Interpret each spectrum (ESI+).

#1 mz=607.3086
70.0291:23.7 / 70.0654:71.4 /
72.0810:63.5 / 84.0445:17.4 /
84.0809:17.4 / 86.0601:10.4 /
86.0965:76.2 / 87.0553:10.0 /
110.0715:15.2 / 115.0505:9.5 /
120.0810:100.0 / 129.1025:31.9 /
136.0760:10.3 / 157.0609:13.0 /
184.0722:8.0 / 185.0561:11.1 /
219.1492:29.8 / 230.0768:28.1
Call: C28H43N6O9+; most likely C28H42N6O9 as [M+H]+. No structure assigned. Confidence 0.93. Eluted at 162 s.
Candidates for C28H42N6O9 [M+H]+, with the chance of each: CCC(C)C(NC(=O)C(CC(=O)O)NC(=O)C(CC(N)=O)NC(=O)C(NC(=O)C(N)Cc1ccccc1)C(C)C)C(=O)O (in silico) (0.07) | CC(C)CC(NC(=O)C(CC(=O)O)NC(=O)C(CC(N)=O)NC(=O)C(NC(=O)C(N)Cc1ccccc1)C(C)C)C(=O)O (in silico) (0.04) | not listed (0.89)
Peaks: 70.0291: C3H4NO+ | 70.0654: C4H8N+ | 72.0810: C4H10N+ | 84.0445: C4H6NO+ | 84.0809: C5H10N+ | 86.0601: C4H8NO+ | 86.0965: C5H12N+ | 87.0553: C3H7N2O+ | 110.0715: C5H8N3+ | 115.0505: C4H7N2O2+ | 120.0810: C8H10N+ | 129.1025: C6H13N2O+ | 136.0760: C8H10NO+ | 157.0609: C6H9N2O3+ | 184.0722: C7H10N3O3+ | 185.0561: C7H9N2O4+ | 219.1492: C13H19N2O+ | 230.0768: C8H12N3O5+

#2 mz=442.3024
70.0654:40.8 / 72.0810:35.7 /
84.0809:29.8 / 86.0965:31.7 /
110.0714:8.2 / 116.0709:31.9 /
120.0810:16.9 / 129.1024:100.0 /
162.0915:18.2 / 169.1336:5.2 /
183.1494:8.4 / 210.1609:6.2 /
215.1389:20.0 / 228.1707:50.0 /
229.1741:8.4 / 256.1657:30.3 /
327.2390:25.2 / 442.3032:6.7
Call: C21H40N5O5+; most likely C21H39N5O5 as [M+H]+. No structure assigned. Class: Carboxylic acids and derivatives. Confidence 0.99. Eluted at 109 s.
Peaks: 70.0654: C4H8N+ | 72.0810: C4H10N+ | 84.0809: C5H10N+ | 86.0965: C5H12N+ | 110.0714: C5H8N3+ | 116.0709: C5H10NO2+ | 120.0810: C8H10N+ | 129.1024: C6H13N2O+ | 162.0915: C10H12NO+ | 169.1336: C9H17N2O+ | 183.1494: C10H19N2O+ | 210.1609: C11H20N3O+ | 215.1389: C10H19N2O3+ | 228.1707: C11H22N3O2+ | 256.1657: C12H22N3O3+ (loss of C9H18N2O2) | 327.2390: C16H31N4O3+ (loss of C5H9NO2) | 442.3032: C21H40N5O5+ precursor

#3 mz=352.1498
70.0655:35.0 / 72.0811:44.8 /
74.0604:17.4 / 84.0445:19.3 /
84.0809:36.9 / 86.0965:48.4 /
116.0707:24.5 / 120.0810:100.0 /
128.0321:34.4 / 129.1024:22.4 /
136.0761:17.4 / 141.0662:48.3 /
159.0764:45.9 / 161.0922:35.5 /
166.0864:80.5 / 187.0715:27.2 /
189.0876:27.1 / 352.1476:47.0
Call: C16H22N3O6+; most likely C16H21N3O6 as [M+H]+. No structure assigned. Confidence 0.78. Eluted at 85 s.
Candidates for C16H21N3O6 [M+H]+, with the chance of each: Gly-Glu-Phe, NCC(=O)NC(CCC(=O)O)C(=O)NC(Cc1ccccc1)C(=O)O (0.10) | Glu-Gly-Phe, NC(CCC(=O)O)C(=O)NCC(=O)NC(Cc1ccccc1)C(=O)O (0.04) | not listed (0.86)
Peaks: 70.0655: C4H8N+ | 72.0811: C4H10N+ | 74.0604: C3H8NO+ | 84.0445: C4H6NO+ | 84.0809: C5H10N+ | 86.0965: C5H12N+ | 116.0707: C5H10NO2+ | 120.0810: C8H10N+ | 129.1024: C6H13N2O+ | 136.0761: C8H10NO+ | 141.0662: C6H9N2O2+ | 159.0764: C6H11N2O3+ (loss of C10H11NO3) | 161.0922: C6H13N2O3+ (loss of C10H9NO3) | 166.0864: C9H12NO2+ (loss of C7H10N2O4) | 187.0715: C7H11N2O4+ (loss of C9H11NO2) | 189.0876: C7H13N2O4+ (loss of C9H9NO2) | 352.1476: C16H22N3O6+ precursor

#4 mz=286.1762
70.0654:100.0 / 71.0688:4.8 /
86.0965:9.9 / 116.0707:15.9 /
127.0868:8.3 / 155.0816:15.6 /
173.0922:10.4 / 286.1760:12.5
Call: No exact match. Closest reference: diprotin A, CCC(C)C(N)C(=O)N1CCCC1C(=O)NC(C(=O)O)C(C)CC ([M+H]+ 342.2387), shifted by -56.0626 (-C4H8). So [M+H]+ of C13H23N3O4. The formula is firmer than the structure. Eluted at 83 s.
Peaks: 70.0654: C4H8N+ | 86.0965: C5H12N+ | 116.0707: C5H10NO2+ (loss of C8H14N2O2) | 127.0868: C6H11N2O+ (loss of C7H13NO3) | 155.0816: C7H11N2O2+ (loss of C6H13NO2) | 173.0922: C7H13N2O3+ (loss of C6H11NO) | 286.1760: C13H24N3O4+ precursor

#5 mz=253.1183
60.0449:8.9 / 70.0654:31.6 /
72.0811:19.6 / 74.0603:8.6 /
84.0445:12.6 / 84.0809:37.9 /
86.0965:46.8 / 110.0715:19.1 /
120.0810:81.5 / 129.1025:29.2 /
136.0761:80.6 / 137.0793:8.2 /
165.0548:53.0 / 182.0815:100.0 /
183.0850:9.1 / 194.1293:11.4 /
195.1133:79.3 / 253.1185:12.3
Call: Ion formula C12H17N2O4+; adduct and structure open. Class: Carboxylic acids and derivatives. Confidence 1.00. Eluted at 28 s.
Peaks: 60.0449: C2H6NO+ (loss of C10H11NO3) | 70.0654: C4H8N+ (loss of C8H9NO4) | 72.0811: C4H10N+ (loss of C8H7NO4) | 74.0603: C3H8NO+ (loss of C9H9NO3) | 84.0445: C4H6NO+ (loss of C8H11NO3) | 84.0809: C5H10N+ (loss of C7H7NO4) | 86.0965: C5H12N+ (loss of C7H5NO4) | 120.0810: C8H10N+ (loss of C4H7NO4) | 129.1025: C6H13N2O+ (loss of C6H4O3) | 136.0761: C8H10NO+ (loss of C4H7NO3) | 165.0548: C9H9O3+ (loss of C3H8N2O) | 182.0815: C9H12NO3+ (loss of C3H5NO) | 195.1133: C10H15N2O2+ (loss of C2H2O2) | 253.1185: C12H17N2O4+ precursor

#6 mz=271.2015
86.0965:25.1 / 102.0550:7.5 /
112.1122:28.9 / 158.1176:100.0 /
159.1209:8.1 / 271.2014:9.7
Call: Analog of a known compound (CC(C)CC(NC(C)CC(N)=O)C(=O)O); mass difference +54.0470, +C4H6. Ion C14H27N2O3+, neutral C14H26N2O3. Treat the relationship as a lead only. Eluted at 168 s.
Peaks: 86.0965: C5H12N+ (loss of C9H15NO3) | 102.0550: C4H8NO2+ (loss of C10H19NO) | 112.1122: C7H14N+ (loss of C7H13NO3) | 158.1176: C8H16NO2+ (loss of C6H11NO) | 271.2014: C14H27N2O3+ precursor

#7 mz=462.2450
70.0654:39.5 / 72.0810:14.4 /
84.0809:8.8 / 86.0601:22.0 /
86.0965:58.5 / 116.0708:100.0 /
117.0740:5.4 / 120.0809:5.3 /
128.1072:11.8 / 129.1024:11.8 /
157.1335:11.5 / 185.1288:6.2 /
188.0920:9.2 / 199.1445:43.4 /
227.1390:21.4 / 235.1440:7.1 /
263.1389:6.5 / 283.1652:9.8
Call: C20H36N3O9+; most likely C20H35N3O9 as [M+H]+. No structure assigned. Class: Carboxylic acids and derivatives. Confidence 0.94. Eluted at 140 s.
Peaks: 70.0654: C4H8N+ | 72.0810: C4H10N+ | 84.0809: C5H10N+ | 86.0601: C4H8NO+ | 86.0965: C5H12N+ | 116.0708: C5H10NO2+ | 120.0809: C8H10N+ | 128.1072: C7H14NO+ | 129.1024: C6H13N2O+ | 157.1335: C8H17N2O+ | 185.1288: C9H17N2O2+ | 188.0920: C8H14NO4+ | 199.1445: C10H19N2O2+ | 227.1390: C11H19N2O3+ | 235.1440: C13H19N2O2+ | 283.1652: C14H23N2O4+ (loss of C6H13NO5)

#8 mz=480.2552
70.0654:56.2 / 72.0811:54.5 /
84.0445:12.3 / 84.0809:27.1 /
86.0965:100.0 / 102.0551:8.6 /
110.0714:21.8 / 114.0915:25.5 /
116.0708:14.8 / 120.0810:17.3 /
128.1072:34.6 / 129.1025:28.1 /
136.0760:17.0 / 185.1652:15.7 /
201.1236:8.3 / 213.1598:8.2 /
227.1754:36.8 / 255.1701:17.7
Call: Ion formula C20H38N3O10+; adduct and structure open. Another ion of the same compound would help confirm this. Confidence 0.94. Eluted at 139 s.
Peaks: 70.0654: C4H8N+ | 72.0811: C4H10N+ | 84.0445: C4H6NO+ | 84.0809: C5H10N+ | 86.0965: C5H12N+ | 102.0551: C4H8NO2+ | 110.0714: C5H8N3+ | 114.0915: C6H12NO+ | 116.0708: C5H10NO2+ | 120.0810: C8H10N+ | 128.1072: C7H14NO+ | 129.1025: C6H13N2O+ | 136.0760: C8H10NO+ | 185.1652: C10H21N2O+ | 201.1236: C9H17N2O3+ | 213.1598: C11H21N2O2+ | 227.1754: C12H23N2O2+ | 255.1701: C13H23N2O3+

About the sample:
Organism or sample type: Prevotella copri
MS platform: Q Exactive
Preparation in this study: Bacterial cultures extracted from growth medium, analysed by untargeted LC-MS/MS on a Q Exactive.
Strain: G000157935 | Segatella copri DSM 18205
Time: 72 h
Treatment: bile acids added
Material: bacterial culture
Study: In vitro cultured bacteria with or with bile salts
